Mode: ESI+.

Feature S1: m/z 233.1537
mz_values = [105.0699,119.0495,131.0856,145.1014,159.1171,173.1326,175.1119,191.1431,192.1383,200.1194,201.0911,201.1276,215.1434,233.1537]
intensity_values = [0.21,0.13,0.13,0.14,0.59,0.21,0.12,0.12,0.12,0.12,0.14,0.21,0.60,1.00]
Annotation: Composition C15H21O2+; not identified further. tR 601 s.
Peaks:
  m/z 233.1537 C15H21O2+ (precursor)
  m/z 215.1434 C15H19O+ loss of H2O
  m/z 201.1276 C14H17O+ loss of CH4O
  m/z 200.1194 C14H16O+•
  m/z 191.1431 C13H19O+ loss of C2H2O
  m/z 175.1119 C12H15O+ loss of C3H6O
  m/z 173.1326 C13H17+ loss of C2H4O2
  m/z 159.1171 C12H15+ loss of C3H6O2
  m/z 145.1014 C11H13+ loss of C4H8O2
  m/z 131.0856 C10H11+
  m/z 119.0495 C8H7O+
  m/z 105.0699 C8H9+

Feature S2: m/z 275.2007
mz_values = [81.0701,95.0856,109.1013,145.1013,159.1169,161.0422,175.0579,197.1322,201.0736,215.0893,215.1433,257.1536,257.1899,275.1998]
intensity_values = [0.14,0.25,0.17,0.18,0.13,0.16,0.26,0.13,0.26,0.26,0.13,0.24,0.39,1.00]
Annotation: Composition C18H27O2+; not identified further. tR 598 s.
Peaks:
  m/z 275.1998 C18H27O2+ (precursor)
  m/z 257.1899 C18H25O+ loss of H2O
  m/z 215.1433 C15H19O+ loss of C3H8O
  m/z 197.1322 C15H17+ loss of C3H10O2
  m/z 159.1169 C12H15+
  m/z 145.1013 C11H13+
  m/z 109.1013 C8H13+
  m/z 95.0856 C7H11+
  m/z 81.0701 C6H9+

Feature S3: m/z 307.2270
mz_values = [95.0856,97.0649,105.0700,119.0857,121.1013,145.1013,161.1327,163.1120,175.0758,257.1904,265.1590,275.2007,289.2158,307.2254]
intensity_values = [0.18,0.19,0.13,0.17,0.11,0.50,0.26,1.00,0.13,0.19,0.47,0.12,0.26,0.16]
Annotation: Composition C19H31O3+; not identified further. tR 611 s.
Peaks:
  m/z 307.2254 C19H31O3+ (precursor)
  m/z 289.2158 C19H29O2+ loss of H2O
  m/z 275.2007 C18H27O2+ loss of CH4O
  m/z 257.1904 C18H25O+ loss of CH6O2
  m/z 163.1120 C11H15O+
  m/z 161.1327 C12H17+
  m/z 145.1013 C11H13+
  m/z 121.1013 C9H13+
  m/z 119.0857 C9H11+
  m/z 105.0700 C8H9+
  m/z 97.0649 C6H9O+
  m/z 95.0856 C7H11+

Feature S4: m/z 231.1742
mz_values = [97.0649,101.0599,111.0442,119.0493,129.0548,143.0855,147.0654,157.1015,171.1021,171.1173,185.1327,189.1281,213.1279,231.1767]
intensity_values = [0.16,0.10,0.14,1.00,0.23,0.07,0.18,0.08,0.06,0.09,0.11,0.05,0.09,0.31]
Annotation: Composition C16H23O+; not identified further. tR 602 s.
Peaks:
  m/z 231.1767 C16H23O+ (precursor)
  m/z 189.1281 C13H17O+ loss of C3H6
  m/z 185.1327 C14H17+ loss of C2H6O
  m/z 171.1173 C13H15+ loss of C3H8O
  m/z 157.1015 C12H13+ loss of C4H10O
  m/z 143.0855 C11H11+ loss of C5H12O
  m/z 119.0493 C8H7O+
  m/z 97.0649 C6H9O+

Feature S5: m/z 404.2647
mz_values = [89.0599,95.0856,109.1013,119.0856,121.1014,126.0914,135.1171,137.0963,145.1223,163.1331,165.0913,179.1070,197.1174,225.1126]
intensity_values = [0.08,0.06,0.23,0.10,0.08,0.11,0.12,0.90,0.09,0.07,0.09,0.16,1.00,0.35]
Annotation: Ion C20H38NO7+, likely [M+NH4]+ of C20H34O7; structure open. tR 603 s.
Peaks:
  m/z 197.1174 C11H17O3+
  m/z 179.1070 C11H15O2+
  m/z 165.0913 C10H13O2+
  m/z 163.1331 C8H19O3+
  m/z 145.1223 C8H17O2+
  m/z 137.0963 C9H13O+
  m/z 135.1171 C10H15+
  m/z 121.1014 C9H13+
  m/z 119.0856 C9H11+
  m/z 109.1013 C8H13+
  m/z 95.0856 C7H11+
  m/z 89.0599 C4H9O2+

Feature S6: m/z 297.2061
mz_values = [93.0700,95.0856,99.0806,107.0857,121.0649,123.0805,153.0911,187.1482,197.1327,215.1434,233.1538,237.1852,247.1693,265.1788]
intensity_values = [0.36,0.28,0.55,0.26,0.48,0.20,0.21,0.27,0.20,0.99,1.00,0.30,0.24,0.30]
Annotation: Composition C17H29O4+; not identified further. tR 601 s.
Peaks:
  m/z 247.1693 C16H23O2+ loss of CH6O2
  m/z 237.1852 C15H25O2+ loss of C2H4O2
  m/z 233.1538 C15H21O2+ loss of C2H8O2
  m/z 215.1434 C15H19O+ loss of C2H10O3
  m/z 197.1327 C15H17+
  m/z 187.1482 C14H19+
  m/z 153.0911 C9H13O2+
  m/z 123.0805 C8H11O+
  m/z 121.0649 C8H9O+
  m/z 107.0857 C8H11+
  m/z 99.0806 C6H11O+
  m/z 95.0856 C7H11+
  m/z 93.0700 C7H9+

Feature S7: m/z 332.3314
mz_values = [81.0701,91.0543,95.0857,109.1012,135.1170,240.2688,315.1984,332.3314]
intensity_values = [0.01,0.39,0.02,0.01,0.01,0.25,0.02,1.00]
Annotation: Composition C23H42N+; not identified further. Likely class: Benzene and substituted derivatives. tR 609 s.
Peaks:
  m/z 332.3314 C23H42N+ (precursor)
  m/z 240.2688 C16H34N+ loss of C7H8
  m/z 95.0857 C7H11+
  m/z 91.0543 C7H7+

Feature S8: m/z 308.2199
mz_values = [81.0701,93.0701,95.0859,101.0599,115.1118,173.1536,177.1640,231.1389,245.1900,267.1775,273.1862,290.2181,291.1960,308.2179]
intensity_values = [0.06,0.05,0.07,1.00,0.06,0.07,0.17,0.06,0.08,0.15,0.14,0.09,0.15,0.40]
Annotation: Composition C16H31NNaO3+; not identified further. Another ion of the same compound would help confirm this. tR 603 s.
Peaks:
  m/z 308.2179 C16H31NNaO3+ (precursor)
  m/z 177.1640 C13H21+
  m/z 173.1536 C10H21O2+
  m/z 115.1118 C7H15O+
  m/z 101.0599 C5H9O2+
  m/z 95.0859 C7H11+
  m/z 93.0701 C7H9+
  m/z 81.0701 C6H9+

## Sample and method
Source given for the study: environmental samples
MS platform: Q Exactive
Study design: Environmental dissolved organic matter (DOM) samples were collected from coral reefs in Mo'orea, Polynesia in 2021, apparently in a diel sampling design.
Material: reef water dissolved organic matter
Setting: coral reef
Project: Moorea2021 Diel PearlJam Recharge
